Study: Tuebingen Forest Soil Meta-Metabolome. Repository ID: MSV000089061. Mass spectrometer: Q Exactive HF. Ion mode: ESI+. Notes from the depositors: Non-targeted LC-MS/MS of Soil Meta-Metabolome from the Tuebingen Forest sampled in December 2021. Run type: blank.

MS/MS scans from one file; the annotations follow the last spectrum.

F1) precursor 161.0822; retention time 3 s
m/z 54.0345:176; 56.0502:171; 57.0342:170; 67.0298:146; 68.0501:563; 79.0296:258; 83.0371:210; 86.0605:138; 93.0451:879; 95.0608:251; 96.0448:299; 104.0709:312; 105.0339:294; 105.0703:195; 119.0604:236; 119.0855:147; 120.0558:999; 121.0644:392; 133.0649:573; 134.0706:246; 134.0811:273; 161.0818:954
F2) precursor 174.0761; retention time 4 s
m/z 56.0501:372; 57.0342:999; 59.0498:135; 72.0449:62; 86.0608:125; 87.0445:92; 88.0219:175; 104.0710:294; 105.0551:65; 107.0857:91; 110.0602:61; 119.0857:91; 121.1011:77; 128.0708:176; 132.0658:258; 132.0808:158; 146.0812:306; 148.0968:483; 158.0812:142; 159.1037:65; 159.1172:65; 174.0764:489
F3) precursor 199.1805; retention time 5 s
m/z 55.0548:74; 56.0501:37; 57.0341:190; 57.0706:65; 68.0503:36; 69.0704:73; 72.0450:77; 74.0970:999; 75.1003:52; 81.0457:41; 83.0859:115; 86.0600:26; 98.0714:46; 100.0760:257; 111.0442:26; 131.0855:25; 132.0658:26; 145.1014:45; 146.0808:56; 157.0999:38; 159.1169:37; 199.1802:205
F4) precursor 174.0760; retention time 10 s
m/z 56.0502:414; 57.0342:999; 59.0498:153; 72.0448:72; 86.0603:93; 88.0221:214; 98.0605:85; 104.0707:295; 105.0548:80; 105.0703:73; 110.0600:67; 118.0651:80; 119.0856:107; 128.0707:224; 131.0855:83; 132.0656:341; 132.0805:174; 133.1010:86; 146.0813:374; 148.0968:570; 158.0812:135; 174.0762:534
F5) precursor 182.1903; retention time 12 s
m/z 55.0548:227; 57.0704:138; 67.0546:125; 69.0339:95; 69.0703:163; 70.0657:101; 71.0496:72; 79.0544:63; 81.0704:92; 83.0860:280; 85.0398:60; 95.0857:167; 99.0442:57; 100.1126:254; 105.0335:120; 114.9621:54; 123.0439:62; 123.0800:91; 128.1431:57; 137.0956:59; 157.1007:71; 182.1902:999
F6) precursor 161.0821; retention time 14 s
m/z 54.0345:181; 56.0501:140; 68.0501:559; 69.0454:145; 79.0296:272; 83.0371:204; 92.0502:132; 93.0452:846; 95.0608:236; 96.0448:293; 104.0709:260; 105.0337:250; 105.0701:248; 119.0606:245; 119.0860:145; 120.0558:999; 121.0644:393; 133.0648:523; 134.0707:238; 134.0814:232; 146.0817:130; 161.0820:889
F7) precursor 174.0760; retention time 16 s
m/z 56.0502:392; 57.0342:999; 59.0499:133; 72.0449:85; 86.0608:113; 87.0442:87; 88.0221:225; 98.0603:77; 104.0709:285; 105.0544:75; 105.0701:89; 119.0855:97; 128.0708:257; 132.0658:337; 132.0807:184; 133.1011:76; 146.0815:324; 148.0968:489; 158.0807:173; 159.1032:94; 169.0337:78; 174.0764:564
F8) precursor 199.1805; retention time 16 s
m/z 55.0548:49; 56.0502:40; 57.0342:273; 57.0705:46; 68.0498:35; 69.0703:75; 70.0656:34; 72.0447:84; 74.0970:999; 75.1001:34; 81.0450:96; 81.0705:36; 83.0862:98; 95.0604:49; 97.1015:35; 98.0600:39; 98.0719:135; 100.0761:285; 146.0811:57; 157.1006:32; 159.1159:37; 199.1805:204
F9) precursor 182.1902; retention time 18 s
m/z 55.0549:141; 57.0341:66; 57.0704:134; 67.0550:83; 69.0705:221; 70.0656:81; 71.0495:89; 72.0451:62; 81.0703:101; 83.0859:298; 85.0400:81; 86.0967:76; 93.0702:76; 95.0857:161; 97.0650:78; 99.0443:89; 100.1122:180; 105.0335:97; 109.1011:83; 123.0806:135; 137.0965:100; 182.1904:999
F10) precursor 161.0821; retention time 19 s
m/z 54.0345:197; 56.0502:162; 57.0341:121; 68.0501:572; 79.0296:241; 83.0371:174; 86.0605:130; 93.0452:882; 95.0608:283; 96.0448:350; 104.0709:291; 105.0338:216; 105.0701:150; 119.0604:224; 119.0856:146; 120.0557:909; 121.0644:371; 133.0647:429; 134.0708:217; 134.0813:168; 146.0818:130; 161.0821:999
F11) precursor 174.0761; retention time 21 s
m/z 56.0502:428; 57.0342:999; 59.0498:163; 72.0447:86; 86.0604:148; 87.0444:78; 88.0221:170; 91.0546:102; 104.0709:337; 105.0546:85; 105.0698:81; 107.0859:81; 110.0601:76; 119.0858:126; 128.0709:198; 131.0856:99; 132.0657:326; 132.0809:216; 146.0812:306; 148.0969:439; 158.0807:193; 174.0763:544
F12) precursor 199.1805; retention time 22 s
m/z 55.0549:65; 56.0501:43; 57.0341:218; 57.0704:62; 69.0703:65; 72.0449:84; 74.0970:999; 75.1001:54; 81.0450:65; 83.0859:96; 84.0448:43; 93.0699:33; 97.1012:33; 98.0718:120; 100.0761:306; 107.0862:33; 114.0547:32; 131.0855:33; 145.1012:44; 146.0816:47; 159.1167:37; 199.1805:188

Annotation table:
F1 (161.0822): Composition C8H9N4+; not identified further.
Fragment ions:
m/z 54.0345 C3H4N+ (loss of C5H5N3)
m/z 56.0502 C3H6N+ (loss of C5H3N3)
m/z 67.0298 C3H3N2+ (loss of C5H6N2)
m/z 68.0501 C4H6N+ (loss of C4H3N3)
m/z 79.0296 C4H3N2+ (loss of C4H6N2)
m/z 93.0451 C5H5N2+ (loss of C3H4N2)
m/z 95.0608 C5H7N2+ (loss of C3H2N2)
m/z 119.0604 C7H7N2+ (loss of CH2N2)
m/z 120.0558 C6H6N3+ (loss of C2H3N)
m/z 121.0644 C6H7N3+•
m/z 161.0818 C8H9N4+ precursor
F2 (174.0761): Composition C7H12NO4+; not identified further.
Possible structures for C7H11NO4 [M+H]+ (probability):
2-(2-oxobutanoylamino)propanoic acid, CCC(=O)C(=O)NC(C)C(=O)O: 12%
other: 88%
Fragment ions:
m/z 56.0501 C3H6N+ (loss of C4H6O4)
m/z 57.0342 C3H5O+ (loss of C4H7NO3)
m/z 59.0498 C3H7O+ (loss of C4H5NO3)
m/z 72.0449 C3H6NO+ (loss of C4H6O3)
m/z 86.0608 C4H8NO+ (loss of C3H4O3)
m/z 87.0445 C4H7O2+ (loss of C3H5NO2)
m/z 104.0710 C4H10NO2+ (loss of C3H2O2)
m/z 105.0551 C4H9O3+ (loss of C3H3NO)
m/z 110.0602 C6H8NO+ (loss of CH2O2 + H2O)
m/z 128.0708 C6H10NO2+ (loss of CH2O2)
m/z 132.0658 C5H10NO3+ (loss of C2H2O)
m/z 146.0812 C6H12NO3+ (loss of CO)
m/z 174.0764 C7H12NO4+ precursor
F3 (199.1805): Ion C11H23N2O+, likely [M+H]+ of C11H22N2O; structure open. Likely class: Organic carbonic acids and derivatives.
Possible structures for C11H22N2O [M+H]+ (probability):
3-cyclohexyl-1,1-diethylurea, CCN(CC)C(=O)NC1CCCCC1: 19%
other: 81%
Fragment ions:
m/z 55.0548 C4H7+ (loss of C7H16N2O)
m/z 57.0341 C3H5O+ (loss of C8H18N2)
m/z 57.0706 C4H9+ (loss of C7H14N2O)
m/z 69.0704 C5H9+ (loss of C6H14N2O)
m/z 72.0450 C3H6NO+ (loss of C8H17N)
m/z 74.0970 C4H12N+ (loss of C7H11NO)
m/z 81.0457 C4H5N2+ (loss of C7H18O)
m/z 83.0859 C6H11+ (loss of C5H12N2O)
m/z 100.0760 C5H10NO+ (loss of C6H13N)
m/z 199.1802 C11H23N2O+ precursor
F4 (174.0760): Composition C7H12NO4+; not identified further.
Possible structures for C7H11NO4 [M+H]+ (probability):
2-(2-oxobutanoylamino)propanoic acid, CCC(=O)C(=O)NC(C)C(=O)O: 12%
other: 88%
Fragment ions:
m/z 56.0502 C3H6N+ (loss of C4H6O4)
m/z 57.0342 C3H5O+ (loss of C4H7NO3)
m/z 59.0498 C3H7O+ (loss of C4H5NO3)
m/z 72.0448 C3H6NO+ (loss of C4H6O3)
m/z 86.0603 C4H8NO+ (loss of C3H4O3)
m/z 98.0605 C5H8NO+ (loss of C2H4O3)
m/z 104.0707 C4H10NO2+ (loss of C3H2O2)
m/z 105.0548 C4H9O3+ (loss of C3H3NO)
m/z 110.0600 C6H8NO+ (loss of CH2O2 + H2O)
m/z 128.0707 C6H10NO2+ (loss of CH2O2)
m/z 132.0656 C5H10NO3+ (loss of C2H2O)
m/z 146.0813 C6H12NO3+ (loss of CO)
m/z 174.0762 C7H12NO4+ precursor
F5 (182.1903): Composition C12H24N+; not identified further.
Fragment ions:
m/z 55.0548 C4H7+ (loss of C8H17N)
m/z 57.0704 C4H9+ (loss of C8H15N)
m/z 67.0546 C5H7+ (loss of C7H17N)
m/z 69.0703 C5H9+ (loss of C7H15N)
m/z 70.0657 C4H8N+ (loss of C8H16)
m/z 79.0544 C6H7+ (loss of C6H17N)
m/z 81.0704 C6H9+ (loss of C6H15N)
m/z 83.0860 C6H11+ (loss of C6H13N)
m/z 95.0857 C7H11+ (loss of C5H13N)
m/z 100.1126 C6H14N+ (loss of C6H10)
m/z 128.1431 C8H18N+ (loss of C4H6)
m/z 182.1902 C12H24N+ precursor
F6 (161.0821): Composition C8H9N4+; not identified further.
Fragment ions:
m/z 54.0345 C3H4N+ (loss of C5H5N3)
m/z 56.0501 C3H6N+ (loss of C5H3N3)
m/z 68.0501 C4H6N+ (loss of C4H3N3)
m/z 69.0454 C3H5N2+ (loss of C5H4N2)
m/z 79.0296 C4H3N2+ (loss of C4H6N2)
m/z 92.0502 C6H6N+ (loss of C2H3N3)
m/z 93.0452 C5H5N2+ (loss of C3H4N2)
m/z 95.0608 C5H7N2+ (loss of C3H2N2)
m/z 119.0606 C7H7N2+ (loss of CH2N2)
m/z 120.0558 C6H6N3+ (loss of C2H3N)
m/z 121.0644 C6H7N3+•
m/z 133.0648 C7H7N3+•
m/z 161.0820 C8H9N4+ precursor
F7 (174.0760): Composition C7H12NO4+; not identified further.
Possible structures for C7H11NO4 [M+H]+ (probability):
2-(2-oxobutanoylamino)propanoic acid, CCC(=O)C(=O)NC(C)C(=O)O: 12%
other: 88%
Fragment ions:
m/z 56.0502 C3H6N+ (loss of C4H6O4)
m/z 57.0342 C3H5O+ (loss of C4H7NO3)
m/z 59.0499 C3H7O+ (loss of C4H5NO3)
m/z 72.0449 C3H6NO+ (loss of C4H6O3)
m/z 86.0608 C4H8NO+ (loss of C3H4O3)
m/z 87.0442 C4H7O2+ (loss of C3H5NO2)
m/z 98.0603 C5H8NO+ (loss of C2H4O3)
m/z 104.0709 C4H10NO2+ (loss of C3H2O2)
m/z 105.0544 C4H9O3+ (loss of C3H3NO)
m/z 128.0708 C6H10NO2+ (loss of CH2O2)
m/z 132.0658 C5H10NO3+ (loss of C2H2O)
m/z 146.0815 C6H12NO3+ (loss of CO)
m/z 174.0764 C7H12NO4+ precursor
F8 (199.1805): Ion C11H23N2O+, likely [M+H]+ of C11H22N2O; structure open. Likely class: Organic carbonic acids and derivatives.
Possible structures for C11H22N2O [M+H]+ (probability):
3-cyclohexyl-1,1-diethylurea, CCN(CC)C(=O)NC1CCCCC1: 19%
other: 81%
Fragment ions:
m/z 55.0548 C4H7+ (loss of C7H16N2O)
m/z 57.0342 C3H5O+ (loss of C8H18N2)
m/z 57.0705 C4H9+ (loss of C7H14N2O)
m/z 69.0703 C5H9+ (loss of C6H14N2O)
m/z 72.0447 C3H6NO+ (loss of C8H17N)
m/z 74.0970 C4H12N+ (loss of C7H11NO)
m/z 81.0450 C4H5N2+ (loss of C7H18O)
m/z 83.0862 C6H11+ (loss of C5H12N2O)
m/z 95.0604 C5H7N2+ (loss of C6H16O)
m/z 100.0761 C5H10NO+ (loss of C6H13N)
m/z 199.1805 C11H23N2O+ precursor
F9 (182.1902): Composition C12H24N+; not identified further.
Fragment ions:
m/z 55.0549 C4H7+ (loss of C8H17N)
m/z 57.0704 C4H9+ (loss of C8H15N)
m/z 67.0550 C5H7+ (loss of C7H17N)
m/z 69.0705 C5H9+ (loss of C7H15N)
m/z 70.0656 C4H8N+ (loss of C8H16)
m/z 81.0703 C6H9+ (loss of C6H15N)
m/z 83.0859 C6H11+ (loss of C6H13N)
m/z 86.0967 C5H12N+ (loss of C7H12)
m/z 93.0702 C7H9+ (loss of C5H15N)
m/z 95.0857 C7H11+ (loss of C5H13N)
m/z 100.1122 C6H14N+ (loss of C6H10)
m/z 109.1011 C8H13+ (loss of C4H11N)
m/z 182.1904 C12H24N+ precursor
F10 (161.0821): Composition C8H9N4+; not identified further.
Fragment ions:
m/z 54.0345 C3H4N+ (loss of C5H5N3)
m/z 56.0502 C3H6N+ (loss of C5H3N3)
m/z 68.0501 C4H6N+ (loss of C4H3N3)
m/z 79.0296 C4H3N2+ (loss of C4H6N2)
m/z 93.0452 C5H5N2+ (loss of C3H4N2)
m/z 95.0608 C5H7N2+ (loss of C3H2N2)
m/z 119.0604 C7H7N2+ (loss of CH2N2)
m/z 120.0557 C6H6N3+ (loss of C2H3N)
m/z 121.0644 C6H7N3+•
m/z 133.0647 C7H7N3+•
m/z 134.0708 C7H8N3+ (loss of HCN)
m/z 161.0821 C8H9N4+ precursor
F11 (174.0761): Composition C7H12NO4+; not identified further.
Possible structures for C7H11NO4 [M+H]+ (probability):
2-(2-oxobutanoylamino)propanoic acid, CCC(=O)C(=O)NC(C)C(=O)O: 12%
other: 88%
Fragment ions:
m/z 56.0502 C3H6N+ (loss of C4H6O4)
m/z 57.0342 C3H5O+ (loss of C4H7NO3)
m/z 59.0498 C3H7O+ (loss of C4H5NO3)
m/z 72.0447 C3H6NO+ (loss of C4H6O3)
m/z 86.0604 C4H8NO+ (loss of C3H4O3)
m/z 87.0444 C4H7O2+ (loss of C3H5NO2)
m/z 104.0709 C4H10NO2+ (loss of C3H2O2)
m/z 105.0546 C4H9O3+ (loss of C3H3NO)
m/z 110.0601 C6H8NO+ (loss of CH2O2 + H2O)
m/z 128.0709 C6H10NO2+ (loss of CH2O2)
m/z 132.0657 C5H10NO3+ (loss of C2H2O)
m/z 146.0812 C6H12NO3+ (loss of CO)
m/z 174.0763 C7H12NO4+ precursor
F12 (199.1805): Ion C11H23N2O+, likely [M+H]+ of C11H22N2O; structure open. Likely class: Organic carbonic acids and derivatives.
Possible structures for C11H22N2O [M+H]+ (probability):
3-cyclohexyl-1,1-diethylurea, CCN(CC)C(=O)NC1CCCCC1: 19%
other: 81%
Fragment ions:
m/z 55.0549 C4H7+ (loss of C7H16N2O)
m/z 56.0501 C3H6N+ (loss of C8H17NO)
m/z 57.0341 C3H5O+ (loss of C8H18N2)
m/z 57.0704 C4H9+ (loss of C7H14N2O)
m/z 69.0703 C5H9+ (loss of C6H14N2O)
m/z 72.0449 C3H6NO+ (loss of C8H17N)
m/z 74.0970 C4H12N+ (loss of C7H11NO)
m/z 81.0450 C4H5N2+ (loss of C7H18O)
m/z 83.0859 C6H11+ (loss of C5H12N2O)
m/z 84.0448 C4H6NO+ (loss of C7H17N)
m/z 100.0761 C5H10NO+ (loss of C6H13N)
m/z 199.1805 C11H23N2O+ precursor
